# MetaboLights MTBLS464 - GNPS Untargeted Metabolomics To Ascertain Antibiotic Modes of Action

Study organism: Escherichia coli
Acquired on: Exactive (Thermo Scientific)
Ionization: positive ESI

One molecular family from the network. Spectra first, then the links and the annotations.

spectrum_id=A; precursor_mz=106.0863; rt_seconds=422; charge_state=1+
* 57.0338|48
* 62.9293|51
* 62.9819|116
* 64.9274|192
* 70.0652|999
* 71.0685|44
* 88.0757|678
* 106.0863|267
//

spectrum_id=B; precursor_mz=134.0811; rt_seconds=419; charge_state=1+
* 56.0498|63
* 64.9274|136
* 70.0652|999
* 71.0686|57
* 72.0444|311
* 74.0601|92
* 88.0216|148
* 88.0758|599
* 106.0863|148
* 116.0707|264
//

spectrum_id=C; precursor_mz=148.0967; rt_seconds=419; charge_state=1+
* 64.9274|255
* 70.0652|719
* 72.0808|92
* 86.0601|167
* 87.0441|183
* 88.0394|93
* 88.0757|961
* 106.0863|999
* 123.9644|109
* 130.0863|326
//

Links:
C - B: 14.0156 (+CH2)
B - A: 27.9949 (+CO)

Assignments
B: N,N-Bis(2-hydroxyethyl)formamide, O=CN(CCO)CCO or a close isomer (C5H11NO3, [M+H]+). Likely class: Carboxylic acids and derivatives.
C: Composition C6H14NO3+; not identified further.
A: Fragments: 88.0757 C4H10NO+, 70.0652 C4H8N+. C4H11NO2, seen as [M+H]+. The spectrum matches Diethanolamine, OCCNCCO (MSI level 2). No standard was run, so an isomer is possible. Belongs to Organonitrogen compounds. Possibly an in-source product of C.
